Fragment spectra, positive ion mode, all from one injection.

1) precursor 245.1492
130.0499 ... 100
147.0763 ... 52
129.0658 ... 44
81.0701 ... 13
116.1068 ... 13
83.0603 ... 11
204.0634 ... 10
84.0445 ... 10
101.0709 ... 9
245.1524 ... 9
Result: C11H20N2O4, [M+H]+, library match (level 2). SMILES CCCCCC(=O)NC(CCC(N)=O)C(=O)O Regioisomers cannot be ruled out by MS2. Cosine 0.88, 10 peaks. tR 9.6 min.
Annotated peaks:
83.0603 C4H7N2+
84.0445 C4H6NO+
101.0709 C4H9N2O+
116.1068 C6H14NO+ (piece *NC(=O)CCCCC)
129.0658 C5H9N2O2+
130.0499 C5H8NO3+ (piece *C(CCC(N)=O)C(=O)O)
147.0763 C5H11N2O3+ (piece *NC(CCC(N)=O)C(=O)O)
245.1524 C11H21N2O4+ (precursor)

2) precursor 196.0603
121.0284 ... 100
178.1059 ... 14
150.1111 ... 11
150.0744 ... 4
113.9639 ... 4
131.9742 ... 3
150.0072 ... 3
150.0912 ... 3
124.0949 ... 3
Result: Composition C9H10NO4+; not identified further. tR 9.6 min.
Annotated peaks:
121.0284 C7H5O2+ (C2H5NO2 lost)

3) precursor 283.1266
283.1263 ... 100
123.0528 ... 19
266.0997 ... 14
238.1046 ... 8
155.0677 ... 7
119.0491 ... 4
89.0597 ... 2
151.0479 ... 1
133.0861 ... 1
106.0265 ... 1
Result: Ion C11H20N2NaO5+, likely [M+Na]+ of C11H20N2O5; structure open. Class: Carboxylic acids and derivatives. tR 9.6 min.
Annotated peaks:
89.0597 C4H9O2+
119.0491 C8H7O+
123.0528 C4H8N2NaO+
133.0861 C6H13O3+
151.0479 C5H8N2NaO2+
155.0677 C6H12NaO3+
238.1046 C10H17NNaO4+ (CH3NO lost)
266.0997 C11H17NNaO5+ (NH3 lost)
283.1263 C11H20N2NaO5+ (precursor)
Candidates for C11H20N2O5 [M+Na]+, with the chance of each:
NC(=O)CCC(NC(=O)CCCCCO)C(=O)O (in silico) 9%
5-amino-2-[(2-butoxyacetyl)amino]-5-oxopentanoic acid, CCCCOCC(=O)NC(CCC(N)=O)C(=O)O 4%
not listed 87%

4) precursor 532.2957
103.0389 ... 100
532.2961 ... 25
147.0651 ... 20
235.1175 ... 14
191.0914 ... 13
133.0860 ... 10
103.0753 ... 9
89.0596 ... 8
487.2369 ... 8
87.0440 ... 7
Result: Ion C22H46NO13+, likely [M+NH4]+ of C22H42O13; structure open. Class: Carboxylic acids and derivatives. tR 9.7 min.
Annotated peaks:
87.0440 C4H7O2+
89.0596 C4H9O2+
103.0389 C4H7O3+
103.0753 C5H11O2+
133.0860 C6H13O3+
147.0651 C6H11O4+
191.0914 C8H15O5+
235.1175 C10H19O6+
487.2369 C20H39O13+ (C2H7N lost)
532.2961 C22H46NO13+ (precursor)
Candidates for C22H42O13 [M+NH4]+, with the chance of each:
COC(=O)CCOCCOCCOCCOCCOCCOCCOCCOCCOCC(=O)O 21%
O=CCOCCOCCOCCOCCOCCOCCOCCOCCOCCOCC(=O)O 18%
COC(=O)COCCOCCOCCOCCOCCOCCOCCOCCOCC(=O)OC 6%
CC(=O)OCCOCCOCCOCCOCCOCCOCCOCCOCCOCC(=O)O 6%
not listed 49%

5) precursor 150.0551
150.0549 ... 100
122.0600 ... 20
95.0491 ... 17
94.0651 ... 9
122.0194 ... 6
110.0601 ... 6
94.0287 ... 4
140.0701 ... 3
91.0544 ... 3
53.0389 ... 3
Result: Composition C8H8NO2+; not identified further. Class: Benzene and substituted derivatives. tR 9.7 min.
Annotated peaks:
53.0389 C4H5+ (C4H3NO2 lost)
91.0544 C7H7+ (CHNO2 lost)
94.0287 C5H4NO+ (C3H4O lost)
94.0651 C6H8N+ (C2O2 lost)
95.0491 C6H7O+ (C2HNO lost)
122.0600 C7H8NO+ (CO lost)
150.0549 C8H8NO2+ (precursor)

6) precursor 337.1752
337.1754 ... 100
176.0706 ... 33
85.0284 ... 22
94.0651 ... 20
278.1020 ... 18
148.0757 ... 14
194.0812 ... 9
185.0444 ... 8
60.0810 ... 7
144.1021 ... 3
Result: Ion C17H25N2O5+, likely [M+H]+ of C17H24N2O5; structure open. tR 9.7 min.
Annotated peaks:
60.0810 C3H10N+
85.0284 C4H5O2+
94.0651 C6H8N+
144.1021 C7H14NO2+
148.0757 C9H10NO+
176.0706 C10H10NO2+
185.0444 C8H9O5+
194.0812 C10H12NO3+
278.1020 C14H16NO5+ (C3H9N lost)
337.1754 C17H25N2O5+ (precursor)
Candidates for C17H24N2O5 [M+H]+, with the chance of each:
C[N+](C)(C)CC(CC(=O)[O-])OC(=O)CCC(=O)Nc1ccccc1 (in silico) 22%
not listed 78%

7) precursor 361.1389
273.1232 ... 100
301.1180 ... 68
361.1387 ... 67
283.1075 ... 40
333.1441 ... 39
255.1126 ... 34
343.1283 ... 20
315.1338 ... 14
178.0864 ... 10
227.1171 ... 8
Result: Ion C18H21N2O6+, likely [M+H]+ of C18H20N2O6; structure open. tR 9.7 min.
Annotated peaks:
178.0864 C10H12NO2+
227.1171 C14H15N2O+
255.1126 C15H15N2O2+
273.1232 C15H17N2O3+ (C3H4O3 lost)
283.1075 C16H15N2O3+ (C2H6O3 lost)
301.1180 C16H17N2O4+ (C2H4O2 lost)
315.1338 C17H19N2O4+ (CH2O2 lost)
333.1441 C17H21N2O5+ (CO lost)
343.1283 C18H19N2O5+ (H2O lost)
361.1387 C18H21N2O6+ (precursor)
Candidates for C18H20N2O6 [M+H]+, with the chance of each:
CC1=C(CCC(=O)O)C(=Cc2[nH]c(C=O)c(C)c2CCC(=O)O)NC1=O (in silico) 9%
Cc1c(-c2[nH]c(C=O)c(CCC(=O)O)c2C)[nH]c(C=O)c1CCC(=O)O (in silico) 3%
Cc1c(C=O)[nH]c(-c2[nH]c(C=O)c(C)c2CCC(=O)O)c1CCC(=O)O (in silico) 3%
not listed 85%

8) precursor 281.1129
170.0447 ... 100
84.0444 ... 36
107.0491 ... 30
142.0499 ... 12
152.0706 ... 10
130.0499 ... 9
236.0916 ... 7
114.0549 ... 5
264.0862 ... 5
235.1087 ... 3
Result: Ion C13H17N2O5+, likely [M+H]+ of C13H16N2O5; structure open. Class: Carboxylic acids and derivatives. tR 9.7 min.
Annotated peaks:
84.0444 C4H6NO+
107.0491 C7H7O+
114.0549 C5H8NO2+
130.0499 C5H8NO3+
142.0499 C6H8NO3+
152.0706 C8H10NO2+
170.0447 C7H8NO4+
236.0916 C12H14NO4+ (CH3NO lost)
264.0862 C13H14NO5+ (NH3 lost)
Candidates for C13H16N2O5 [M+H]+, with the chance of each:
5-amino-5-oxo-2-[(2-phenoxyacetyl)amino]pentanoic acid, NC(=O)CCC(NC(=O)COc1ccccc1)C(=O)O (in silico) 22%
not listed 78%

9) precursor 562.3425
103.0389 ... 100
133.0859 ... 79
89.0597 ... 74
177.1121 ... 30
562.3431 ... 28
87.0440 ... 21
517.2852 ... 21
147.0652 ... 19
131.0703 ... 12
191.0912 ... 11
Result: Ion C24H52NO13+, likely [M+NH4]+ of C24H48O13; structure open. tR 9.7 min.
Annotated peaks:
87.0440 C4H7O2+
89.0597 C4H9O2+
103.0389 C4H7O3+
131.0703 C6H11O3+
133.0859 C6H13O3+
147.0652 C6H11O4+
177.1121 C8H17O4+
191.0912 C8H15O5+
517.2852 C22H45O13+ (C2H7N lost)
562.3431 C24H52NO13+ (precursor)
Candidates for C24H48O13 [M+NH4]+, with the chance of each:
CCOC(=O)COCCOCCOCCOCCOCCOCCOCCOCCOCCOCCO (in silico) 19%
COC(=O)CCOCCOCCOCCOCCOCCOCCOCCOCCOCCOCCO 3%
not listed 78%

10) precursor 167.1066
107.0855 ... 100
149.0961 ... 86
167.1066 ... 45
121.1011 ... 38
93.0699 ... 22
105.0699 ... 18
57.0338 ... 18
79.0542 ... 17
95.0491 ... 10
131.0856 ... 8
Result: Composition C10H15O2+; not identified further. May be an in-source fragment. tR 9.7 min.
Annotated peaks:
57.0338 C3H5O+
79.0542 C6H7+ (C4H8O2 lost)
93.0699 C7H9+ (C3H6O2 lost)
95.0491 C6H7O+ (C4H8O lost)
105.0699 C8H9+ (C2H6O2 lost)
107.0855 C8H11+ (C2H4O2 lost)
121.1011 C9H13+ (CH2O2 lost)
131.0856 C10H11+ (2 H2O lost)
149.0961 C10H13O+ (H2O lost)
167.1066 C10H15O2+ (precursor)

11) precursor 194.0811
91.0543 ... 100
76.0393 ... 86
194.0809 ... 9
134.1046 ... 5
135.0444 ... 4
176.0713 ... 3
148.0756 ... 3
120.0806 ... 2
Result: Best structure, with high confidence: Phenylacetylglycine, O=C(O)CNC(=O)Cc1ccccc1 (C10H11NO3, [M+H]+). Class: Carboxylic acids and derivatives. tR 9.8 min.
Annotated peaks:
76.0393 C2H6NO2+
91.0543 C7H7+ benzyl/tropylium
194.0809 C10H12NO3+ (precursor)
Candidates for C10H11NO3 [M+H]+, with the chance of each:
Phenylacetylglycine, O=C(O)CNC(=O)Cc1ccccc1 92%
not listed 8%

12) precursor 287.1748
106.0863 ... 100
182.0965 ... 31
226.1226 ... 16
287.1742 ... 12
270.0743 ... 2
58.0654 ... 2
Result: Ion C17H23N2O2+, likely [M+H]+ of C17H22N2O2; structure open. tR 9.8 min.
Annotated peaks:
106.0863 C4H12NO2+
182.0965 C13H12N+
226.1226 C15H16NO+ (C2H7NO lost)
287.1742 C17H23N2O2+ (precursor)
Candidates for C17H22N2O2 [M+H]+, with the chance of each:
CC(OCC[N+](C)(C)[O-])(c1ccccc1)c1ccccn1 48%
not listed 52%

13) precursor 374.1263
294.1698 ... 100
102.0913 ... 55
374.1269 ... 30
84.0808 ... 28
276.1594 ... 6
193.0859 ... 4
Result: Ion C16H24NO7S+, likely [M+H]+ of C16H23NO7S; structure open. tR 9.8 min.
Annotated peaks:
84.0808 C5H10N+
102.0913 C5H12NO+
193.0859 C11H13O3+
276.1594 C16H22NO3+ (H2O4S lost)
294.1698 C16H24NO4+ (SO3 lost)
374.1269 C16H24NO7S+ (precursor)
Candidates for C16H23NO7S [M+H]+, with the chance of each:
O=C(CCCCc1ccc(O)c(OS(=O)(=O)O)c1)N1CCC(O)CC1 46%
O=C(CCCCc1ccc(O)c(OS(=O)(=O)O)c1)N1CCCC(O)C1 (in silico) 3%
not listed 51%

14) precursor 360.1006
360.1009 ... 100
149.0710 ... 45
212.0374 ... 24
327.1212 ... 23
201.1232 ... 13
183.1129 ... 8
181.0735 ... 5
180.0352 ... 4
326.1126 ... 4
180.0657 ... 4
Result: Level 3: C17H17N3O4S | [M+H]+ | Omeprazole sulfide 5-carboxylic acid or isomer | O(C)c1ccc2[nH]c(SCc3ncc(C(=O)O)c(OC)c3C)nc2c1. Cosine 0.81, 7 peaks. tR 9.8 min.
Annotated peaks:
149.0710 C8H9N2O+
180.0657 C9H10NO3+
181.0735 C9H11NO3+•
212.0374 C9H10NO3S+
326.1126 C17H16N3O4+ (H2S lost)
327.1212 C17H17N3O4+•
360.1009 C17H18N3O4S+ (precursor)

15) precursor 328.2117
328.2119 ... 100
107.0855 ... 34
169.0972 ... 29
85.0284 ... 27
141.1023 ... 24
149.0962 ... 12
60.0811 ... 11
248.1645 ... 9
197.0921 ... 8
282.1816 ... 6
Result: [M+H]+ of CAR 10:2;O, C17H29NO5 (rule-based lipid annotation). tR 9.8 min.
Annotated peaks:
60.0811 C3H10N+
85.0284 C4H5O2+
107.0855 C8H11+
149.0962 C10H13O+
248.1645 C15H22NO2+ (C2H8O3 lost)
282.1816 C16H26O4+•
328.2119 C17H30NO5+ (precursor)

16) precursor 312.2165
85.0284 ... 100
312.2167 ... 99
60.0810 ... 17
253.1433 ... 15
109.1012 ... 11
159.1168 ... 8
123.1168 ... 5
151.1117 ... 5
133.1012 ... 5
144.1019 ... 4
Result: CAR 10:2, C17H29NO4, [M+H]+; acylcarnitine by its class-specific fragments. tR 9.9 min.
Annotated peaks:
60.0810 C3H10N+
85.0284 C4H5O2+
109.1012 C8H13+
123.1168 C9H15+
133.1012 C10H13+
144.1019 C7H14NO2+
151.1117 C10H15O+
159.1168 C12H15+
253.1433 C14H21O4+ (C3H9N lost)
312.2167 C17H30NO4+ (precursor)

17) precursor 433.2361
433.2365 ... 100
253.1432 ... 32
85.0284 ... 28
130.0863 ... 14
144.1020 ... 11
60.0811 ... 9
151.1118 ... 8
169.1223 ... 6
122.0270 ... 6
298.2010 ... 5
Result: Ion C20H37N2O6S+, likely [M+H]+ of C20H36N2O6S; structure open. tR 9.9 min.
Annotated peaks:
60.0811 C3H10N+
85.0284 C4H5O2+
122.0270 C3H8NO2S+
130.0863 C6H12NO2+
144.1020 C7H14NO2+
151.1118 C10H15O+
169.1223 C10H17O2+
253.1432 C14H21O4+
298.2010 C16H28NO4+
433.2365 C20H37N2O6S+ (precursor)
Candidates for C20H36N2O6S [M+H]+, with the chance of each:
CCCCCC=CC(CC(=O)OC(CC(=O)[O-])C[N+](C)(C)C)SCC(N)C(=O)O (in silico) 14%
CCCCCC=CC(CC(=O)OC(CCC(=O)[O-])[N+](C)(C)C)SCC(N)C(=O)O (in silico) 3%
not listed 83%

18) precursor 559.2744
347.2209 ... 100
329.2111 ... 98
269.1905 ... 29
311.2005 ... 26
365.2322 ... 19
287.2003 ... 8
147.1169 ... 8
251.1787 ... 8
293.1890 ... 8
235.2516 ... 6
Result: Composition C27H43O12+; not identified further. Class: Steroids and steroid derivatives. tR 9.9 min.
Annotated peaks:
147.1169 C11H15+
251.1787 C19H23+
269.1905 C19H25O+
287.2003 C19H27O2+
293.1890 C21H25O+
329.2111 C21H29O3+
347.2209 C21H31O4+
365.2322 C21H33O5+

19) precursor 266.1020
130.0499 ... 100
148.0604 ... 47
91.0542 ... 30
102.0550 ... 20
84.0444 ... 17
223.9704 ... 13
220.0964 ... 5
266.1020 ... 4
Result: [M+H]+, C13H15NO5, O=C(O)CCC(NC(=O)Cc1ccccc1)C(=O)O, N-Phenylacetylglutamic acid [level 2] Isomers are not excluded. Belongs to Organic acids and derivatives / Carboxylic acids and derivatives. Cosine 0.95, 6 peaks. tR 9.9 min.
Annotated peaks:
84.0444 C4H6NO+
91.0542 C7H7+ benzyl/tropylium
102.0550 C4H8NO2+
130.0499 C5H8NO3+
148.0604 C5H10NO4+ (piece *NC(CCC(=O)O)C(=O)O)
220.0964 C12H14NO3+ (CH2O2 lost)
266.1020 C13H16NO5+ (precursor)

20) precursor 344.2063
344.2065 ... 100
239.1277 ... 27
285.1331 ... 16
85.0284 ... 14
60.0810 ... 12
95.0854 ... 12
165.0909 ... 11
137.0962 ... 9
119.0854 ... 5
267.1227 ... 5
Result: [M+H]+ of CAR 10:2;O2, C17H29NO6 (rule-based lipid annotation). tR 9.9 min.
Annotated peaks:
60.0810 C3H10N+
85.0284 C4H5O2+
95.0854 C7H11+
119.0854 C9H11+
137.0962 C9H13O+
165.0909 C10H13O2+
239.1277 C13H19O4+
267.1227 C14H19O5+ (C3H11NO lost)
285.1331 C14H21O6+ (C3H9N lost)
344.2065 C17H30NO6+ (precursor)

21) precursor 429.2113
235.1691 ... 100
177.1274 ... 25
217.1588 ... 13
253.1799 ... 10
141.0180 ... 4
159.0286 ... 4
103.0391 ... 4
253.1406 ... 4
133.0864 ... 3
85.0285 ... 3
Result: Ion C21H33O9+, likely [M+H]+ of C21H32O9; structure open. tR 9.9 min.
Annotated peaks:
103.0391 C4H7O3+
141.0180 C6H5O4+
159.0286 C6H7O5+
177.1274 C12H17O+
217.1588 C15H21O+
235.1691 C15H23O2+
253.1799 C15H25O3+

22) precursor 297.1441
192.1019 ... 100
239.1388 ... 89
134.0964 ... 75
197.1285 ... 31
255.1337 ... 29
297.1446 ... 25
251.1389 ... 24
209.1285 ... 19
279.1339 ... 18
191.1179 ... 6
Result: Ion C14H21N2O5+, likely [M+H]+ of C14H20N2O5; structure open. Class: Carboxylic acids and derivatives. tR 9.9 min.
Annotated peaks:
134.0964 C9H12N+
191.1179 C11H15N2O+
192.1019 C11H14NO2+
197.1285 C10H17N2O2+
209.1285 C11H17N2O2+ (C3H4O3 lost)
239.1388 C12H19N2O3+ (C2H2O2 lost)
251.1389 C13H19N2O3+ (CH2O2 lost)
255.1337 C12H19N2O4+ (C2H2O lost)
279.1339 C14H19N2O4+ (H2O lost)
297.1446 C14H21N2O5+ (precursor)
Candidates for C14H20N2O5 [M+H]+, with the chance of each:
CC(=O)NC(CCCCn1cccc1C(=O)CO)C(=O)O (in silico) 11%
CC(=O)NC(CCCCn1c(C=O)ccc1CO)C(=O)O (in silico) 3%
not listed 86%

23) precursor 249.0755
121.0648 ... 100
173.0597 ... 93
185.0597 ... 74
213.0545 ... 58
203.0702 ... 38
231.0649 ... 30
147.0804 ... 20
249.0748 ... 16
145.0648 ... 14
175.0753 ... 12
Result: Composition C13H13O5+; not identified further. tR 9.9 min.
Annotated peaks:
121.0648 C8H9O+
145.0648 C10H9O+
147.0804 C10H11O+
173.0597 C11H9O2+ (C2H4O3 lost)
175.0753 C11H11O2+ (C2H2O3 lost)
185.0597 C12H9O2+ (CH2O2 + H2O lost)
203.0702 C12H11O3+ (CH2O2 lost)
213.0545 C13H9O3+ (2 H2O lost)
231.0649 C13H11O4+ (H2O lost)
249.0748 C13H13O5+ (precursor)

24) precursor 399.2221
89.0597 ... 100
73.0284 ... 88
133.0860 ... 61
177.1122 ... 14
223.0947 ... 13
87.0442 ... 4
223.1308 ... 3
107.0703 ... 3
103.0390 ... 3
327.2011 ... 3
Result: Ion C17H35O10+, likely [M+H]+ of C17H34O10; structure open. tR 9.9 min.
Annotated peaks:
73.0284 C3H5O2+
87.0442 C4H7O2+
89.0597 C4H9O2+
133.0860 C6H13O3+
177.1122 C8H17O4+
Candidates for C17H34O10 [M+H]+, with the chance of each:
O=COCCOCCOCCOCCOCCOCCOCCOCCO (in silico) 17%
O=C(O)CCOCCOCCOCCOCCOCCOCCOCCO 15%
not listed 68%

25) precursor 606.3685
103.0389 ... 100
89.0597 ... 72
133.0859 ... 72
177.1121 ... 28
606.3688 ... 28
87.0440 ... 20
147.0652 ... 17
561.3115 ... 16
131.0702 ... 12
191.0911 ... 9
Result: Ion C26H56NO14+, likely [M+NH4]+ of C26H52O14; structure open. tR 9.9 min.
Annotated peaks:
87.0440 C4H7O2+
89.0597 C4H9O2+
103.0389 C4H7O3+
131.0702 C6H11O3+
133.0859 C6H13O3+
147.0652 C6H11O4+
177.1121 C8H17O4+
191.0911 C8H15O5+
561.3115 C24H49O14+ (C2H7N lost)
606.3688 C26H56NO14+ (precursor)
Candidates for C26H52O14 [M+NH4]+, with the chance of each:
CCOC(=O)COCCOCCOCCOCCOCCOCCOCCOCCOCCOCCOCCO (in silico) 11%
COC(=O)CCOCCOCCOCCOCCOCCOCCOCCOCCOCCOCCOCCO 6%
not listed 83%

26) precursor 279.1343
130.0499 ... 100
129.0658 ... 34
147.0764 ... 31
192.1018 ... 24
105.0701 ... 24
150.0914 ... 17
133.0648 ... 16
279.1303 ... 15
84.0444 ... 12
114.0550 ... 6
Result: Composition C14H19N2O4+; not identified further. Class: Carboxylic acids and derivatives. Possibly an in-source product of scan 22. tR 9.9 min.
Annotated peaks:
84.0444 C4H6NO+
105.0701 C8H9+
114.0550 C5H8NO2+
129.0658 C5H9N2O2+
130.0499 C5H8NO3+
133.0648 C9H9O+
147.0764 C5H11N2O3+
150.0914 C9H12NO+
192.1018 C11H14NO2+ (C3H5NO2 lost)

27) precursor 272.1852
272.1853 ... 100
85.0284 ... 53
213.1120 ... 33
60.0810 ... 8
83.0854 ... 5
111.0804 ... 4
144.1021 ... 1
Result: [M+H]+ of CAR 7:1, C14H25NO4 (rule-based lipid annotation). tR 9.9 min.
Annotated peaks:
60.0810 C3H10N+
83.0854 C6H11+
85.0284 C4H5O2+
111.0804 C7H11O+
213.1120 C11H17O4+ (C3H9N lost)
272.1853 C14H26NO4+ (precursor)

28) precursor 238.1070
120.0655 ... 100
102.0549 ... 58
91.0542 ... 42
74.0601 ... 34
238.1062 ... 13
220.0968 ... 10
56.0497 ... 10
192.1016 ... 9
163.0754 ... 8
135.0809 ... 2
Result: [M+H]+ of C12H15NO4; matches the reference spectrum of CC(O)C(NC(=O)Cc1ccccc1)C(=O)O. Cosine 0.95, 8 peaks. tR 9.9 min.
Annotated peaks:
56.0497 C3H6N+
74.0601 C3H8NO+
91.0542 C7H7+ benzyl/tropylium
102.0549 C4H8NO2+
120.0655 C4H10NO3+ (piece *NC(C(=O)O)C(C)O)
192.1016 C11H14NO2+ (CH2O2 lost)
220.0968 C12H14NO3+ (H2O lost)
238.1062 C12H16NO4+ (precursor)

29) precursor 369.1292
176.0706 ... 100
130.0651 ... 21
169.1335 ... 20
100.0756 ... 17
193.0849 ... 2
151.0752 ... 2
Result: Ion C16H21N2O8+, likely [M+NH4]+ of C16H17NO8; structure open. tR 10.0 min.
Annotated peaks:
100.0756 C5H10NO+
130.0651 C9H8N+
169.1335 C9H17N2O+
176.0706 C10H10NO2+
Candidates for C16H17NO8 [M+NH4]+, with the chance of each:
Indolylacetylglucuronide, O=C(Cc1c[nH]c2ccccc12)OC1OC(C(=O)O)C(O)C(O)C1O 18%
O=C(O)Cc1cn(C2OC(C(=O)O)C(O)C(O)C2O)c2ccccc12 (in silico) 4%
not listed 78%

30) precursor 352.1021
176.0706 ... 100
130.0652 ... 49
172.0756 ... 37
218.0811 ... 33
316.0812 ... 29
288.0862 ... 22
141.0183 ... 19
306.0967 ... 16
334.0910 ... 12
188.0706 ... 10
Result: Composition C16H18NO8+; not identified further. tR 10.0 min.
Annotated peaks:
130.0652 C9H8N+
141.0183 C6H5O4+
172.0756 C11H10NO+
176.0706 C10H10NO2+
188.0706 C11H10NO2+
218.0811 C12H12NO3+
288.0862 C15H14NO5+ (CH2O2 + H2O lost)
306.0967 C15H16NO6+ (CH2O2 lost)
316.0812 C16H14NO6+ (2 H2O lost)
334.0910 C16H16NO7+ (H2O lost)

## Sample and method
Sample origin: Homo sapiens
Treatment: nonsmokers
Method: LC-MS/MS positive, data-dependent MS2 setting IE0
Material: urine
Data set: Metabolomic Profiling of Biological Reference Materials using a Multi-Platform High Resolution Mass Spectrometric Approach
Keywords: Metabolomics, Biofluid
